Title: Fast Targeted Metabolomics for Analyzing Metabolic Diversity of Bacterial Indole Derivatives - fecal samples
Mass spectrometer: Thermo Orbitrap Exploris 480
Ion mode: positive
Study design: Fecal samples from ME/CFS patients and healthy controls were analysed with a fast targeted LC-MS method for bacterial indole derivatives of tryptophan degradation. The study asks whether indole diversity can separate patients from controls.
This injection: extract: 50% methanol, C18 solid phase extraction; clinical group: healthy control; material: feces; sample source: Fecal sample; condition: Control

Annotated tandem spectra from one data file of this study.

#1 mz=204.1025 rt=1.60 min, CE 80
{"data": [[53.039,11,"C4H5+ (loss of C8H9NO2)"],[55.054,12,"C4H7+ (loss of C8H7NO2)"],[56.050,10,"C3H6N+ (loss of C9H8O2)"],[68.050,14,"C4H6N+ (loss of C8H8O2)"],[70.065,23,"C4H8N+ (loss of C8H6O2)"],[80.050,18,"C5H6N+ (loss of C7H8O2)"],[84.045,100,"C4H6NO+ (loss of C8H8O)"],[84.081,10,"C5H10N+ (loss of C7H4O2)"],[91.055,14,"C7H7+ (loss of C5H7NO2)"],[96.045,28,"C5H6NO+ (loss of C7H8O)"],[98.060,10,"C5H8NO+ (loss of C7H6O)"],[103.054,9,"C8H7+ (loss of C4H7NO2)"],[108.044,8],[120.090,8],[130.066,18,"C9H8N+ (loss of C3H6O2)"],[133.053,9],[143.074,8],[144.066,10],[144.081,17,"C10H10N+ (loss of C2H4O2)"],[153.869,8],[153.978,7],[154.001,9],[190.191,9]]}
Call: Composition C12H14NO2+; not identified further.

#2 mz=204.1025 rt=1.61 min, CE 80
{"data": [[52.008,8],[55.018,12,"C3H3O+ (loss of C9H11NO)"],[55.054,11,"C4H7+ (loss of C8H7NO2)"],[56.050,17,"C3H6N+ (loss of C9H8O2)"],[68.050,20,"C4H6N+ (loss of C8H8O2)"],[69.034,11,"C4H5O+ (loss of C8H9NO)"],[70.065,18,"C4H8N+ (loss of C8H6O2)"],[71.049,7,"C4H7O+ (loss of C8H7NO)"],[79.055,8,"C6H7+ (loss of C6H7NO2)"],[80.050,17,"C5H6N+ (loss of C7H8O2)"],[81.034,15,"C5H5O+ (loss of C7H9NO)"],[84.045,100,"C4H6NO+ (loss of C8H8O)"],[93.057,9],[96.045,24,"C5H6NO+ (loss of C7H8O)"],[98.060,9,"C5H8NO+ (loss of C7H6O)"],[114.056,8,"C5H8NO2+ (loss of C7H6)"],[120.849,8],[126.037,9],[134.097,11,"C9H12N+ (loss of C3H2O2)"],[144.082,10,"C10H10N+ (loss of C2H4O2)"],[153.900,10],[186.055,9],[187.128,8]]}
Call: Composition C12H14NO2+; not identified further.

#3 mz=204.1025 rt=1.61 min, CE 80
{"data": [[55.054,22,"C4H7+ (loss of C8H7NO2)"],[56.050,22,"C3H6N+ (loss of C9H8O2)"],[56.931,8],[68.050,16,"C4H6N+ (loss of C8H8O2)"],[69.034,10,"C4H5O+ (loss of C8H9NO)"],[70.065,10,"C4H8N+ (loss of C8H6O2)"],[80.050,14,"C5H6N+ (loss of C7H8O2)"],[81.034,16,"C5H5O+ (loss of C7H9NO)"],[84.045,100,"C4H6NO+ (loss of C8H8O)"],[96.010,8],[96.045,20,"C5H6NO+ (loss of C7H8O)"],[97.029,12,"C5H5O2+ (loss of C7H9N)"],[98.060,16,"C5H8NO+ (loss of C7H6O)"],[112.076,9,"C6H10NO+ (loss of C6H4O)"],[118.065,11,"C8H8N+ (loss of C4H6O2)"],[126.055,12,"C6H8NO2+ (loss of C6H6)"],[130.066,9,"C9H8N+ (loss of C3H6O2)"],[144.066,9],[158.061,15,"C10H8NO+ (loss of C2H6O)"]]}
Call: Composition C12H14NO2+; not identified further.

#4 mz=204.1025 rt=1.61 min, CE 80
{"data": [[55.054,9,"C4H7+ (loss of C8H7NO2)"],[56.050,21,"C3H6N+ (loss of C9H8O2)"],[60.045,12,"C2H6NO+ (loss of C10H8O)"],[67.012,7],[68.050,21,"C4H6N+ (loss of C8H8O2)"],[70.065,16,"C4H8N+ (loss of C8H6O2)"],[80.050,15,"C5H6N+ (loss of C7H8O2)"],[81.034,15,"C5H5O+ (loss of C7H9NO)"],[82.065,10,"C5H8N+ (loss of C7H6O2)"],[84.045,100,"C4H6NO+ (loss of C8H8O)"],[84.081,7,"C5H10N+ (loss of C7H4O2)"],[89.949,7],[94.065,10,"C6H8N+ (loss of C6H6O2)"],[96.045,19,"C5H6NO+ (loss of C7H8O)"],[103.054,15,"C8H7+ (loss of C4H7NO2)"],[115.008,8],[117.058,9],[118.065,8,"C8H8N+ (loss of C4H6O2)"],[130.066,12,"C9H8N+ (loss of C3H6O2)"],[153.911,10],[154.066,11,"C11H8N+ (loss of CH6O2)"],[158.061,11,"C10H8NO+ (loss of C2H6O)"]]}
Call: Composition C12H14NO2+; not identified further.

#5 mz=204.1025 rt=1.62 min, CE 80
{"data": [[53.039,15,"C4H5+ (loss of C8H9NO2)"],[54.900,16],[55.018,12,"C3H3O+ (loss of C9H11NO)"],[56.050,21,"C3H6N+ (loss of C9H8O2)"],[57.034,16,"C3H5O+ (loss of C9H9NO)"],[67.055,14,"C5H7+ (loss of C7H7NO2)"],[68.050,21,"C4H6N+ (loss of C8H8O2)"],[70.065,16,"C4H8N+ (loss of C8H6O2)"],[72.045,21,"C3H6NO+ (loss of C9H8O)"],[84.045,100,"C4H6NO+ (loss of C8H8O)"],[84.081,17,"C5H10N+ (loss of C7H4O2)"],[91.054,19,"C7H7+ (loss of C5H7NO2)"],[96.045,53,"C5H6NO+ (loss of C7H8O)"],[97.028,13,"C5H5O2+ (loss of C7H9N)"],[103.055,30,"C8H7+ (loss of C4H7NO2)"],[130.066,44,"C9H8N+ (loss of C3H6O2)"],[138.055,16,"C7H8NO2+ (loss of C5H6)"],[147.125,14],[153.934,16],[153.961,15],[158.060,17,"C10H8NO+ (loss of C2H6O)"],[159.069,16,"C10H9NO+•"],[186.055,14]]}
Call: Composition C12H14NO2+; not identified further.

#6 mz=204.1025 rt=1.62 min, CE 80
{"data": [[50.916,10],[50.918,11],[56.050,16,"C3H6N+ (loss of C9H8O2)"],[61.925,11],[68.050,19,"C4H6N+ (loss of C8H8O2)"],[69.034,21,"C4H5O+ (loss of C8H9NO)"],[73.029,13,"C3H5O2+ (loss of C9H9N)"],[79.054,13,"C6H7+ (loss of C6H7NO2)"],[80.050,16,"C5H6N+ (loss of C7H8O2)"],[84.045,100,"C4H6NO+ (loss of C8H8O)"],[96.045,25,"C5H6NO+ (loss of C7H8O)"],[103.055,14,"C8H7+ (loss of C4H7NO2)"],[130.066,23,"C9H8N+ (loss of C3H6O2)"],[154.849,10],[158.061,13,"C10H8NO+ (loss of C2H6O)"],[159.068,33,"C10H9NO+•"]]}
Call: Composition C12H14NO2+; not identified further.

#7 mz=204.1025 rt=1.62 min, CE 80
{"data": [[68.050,18,"C4H6N+ (loss of C8H8O2)"],[70.065,17,"C4H8N+ (loss of C8H6O2)"],[79.054,16,"C6H7+ (loss of C6H7NO2)"],[80.050,14,"C5H6N+ (loss of C7H8O2)"],[82.066,17,"C5H8N+ (loss of C7H6O2)"],[84.045,100,"C4H6NO+ (loss of C8H8O)"],[91.054,16,"C7H7+ (loss of C5H7NO2)"],[96.045,20,"C5H6NO+ (loss of C7H8O)"],[98.060,16,"C5H8NO+ (loss of C7H6O)"],[103.055,21,"C8H7+ (loss of C4H7NO2)"],[106.065,12,"C7H8N+ (loss of C5H6O2)"],[130.066,37,"C9H8N+ (loss of C3H6O2)"],[141.028,13],[144.082,16,"C10H10N+ (loss of C2H4O2)"],[158.060,19,"C10H8NO+ (loss of C2H6O)"],[159.068,32,"C10H9NO+•"],[176.207,15]]}
Call: Composition C12H14NO2+; not identified further.

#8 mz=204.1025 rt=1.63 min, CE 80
{"data": [[59.028,19],[60.045,20,"C2H6NO+ (loss of C10H8O)"],[68.050,27,"C4H6N+ (loss of C8H8O2)"],[84.045,100,"C4H6NO+ (loss of C8H8O)"],[96.045,35,"C5H6NO+ (loss of C7H8O)"],[98.060,21,"C5H8NO+ (loss of C7H6O)"],[103.054,42,"C8H7+ (loss of C4H7NO2)"],[130.066,21,"C9H8N+ (loss of C3H6O2)"],[153.927,21],[158.060,19,"C10H8NO+ (loss of C2H6O)"],[176.000,17]]}
Call: Composition C12H14NO2+; not identified further.

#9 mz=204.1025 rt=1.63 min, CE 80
{"data": [[68.050,23,"C4H6N+ (loss of C8H8O2)"],[84.045,100,"C4H6NO+ (loss of C8H8O)"],[135.045,22,"C8H7O2+ (loss of C4H7N)"],[146.181,21]]}
Call: Composition C12H14NO2+; not identified further.

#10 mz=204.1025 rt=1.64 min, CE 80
{"data": [[56.050,37,"C3H6N+ (loss of C9H8O2)"],[84.045,100,"C4H6NO+ (loss of C8H8O)"],[95.967,26],[98.060,30,"C5H8NO+ (loss of C7H6O)"],[153.911,27],[153.918,29],[153.947,26]]}
Call: Composition C12H14NO2+; not identified further.
Possible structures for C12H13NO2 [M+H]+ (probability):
5-phenacylpyrrolidin-2-one, O=C1CCC(CC(=O)c2ccccc2)N1: 0.10
O=C1CCC2COC(c3ccccc3)N12: 0.06
O=C1CCC2OCC(c3ccccc3)N12: 0.05
none of these: 0.79

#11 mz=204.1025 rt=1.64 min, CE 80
{"data": [[56.050,37,"C3H6N+ (loss of C9H8O2)"],[70.066,28,"C4H8N+ (loss of C8H6O2)"],[84.045,100,"C4H6NO+ (loss of C8H8O)"],[88.087,27],[153.894,29]]}
Call: Composition C12H14NO2+; not identified further.
Possible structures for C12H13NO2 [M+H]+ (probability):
O=C1CCC2OCC(c3ccccc3)N12: 0.18
5-phenacylpyrrolidin-2-one, O=C1CCC(CC(=O)c2ccccc2)N1: 0.11
none of these: 0.71

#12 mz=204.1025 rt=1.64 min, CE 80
{"data": [[56.050,39,"C3H6N+ (loss of C9H8O2)"],[84.045,100,"C4H6NO+ (loss of C8H8O)"],[84.952,29],[151.074,33],[154.065,32,"C11H8N+ (loss of CH6O2)"],[168.016,25],[174.191,25]]}
Call: Composition C12H14NO2+; not identified further.
Possible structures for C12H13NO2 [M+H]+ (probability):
5-phenacylpyrrolidin-2-one, O=C1CCC(CC(=O)c2ccccc2)N1: 0.10
O=C1CCC2OCC(c3ccccc3)N12: 0.08
N-(2-benzoyl-1-methylvinyl)acetamide, CC(=O)NC(C)=CC(=O)c1ccccc1: 0.04
none of these: 0.78
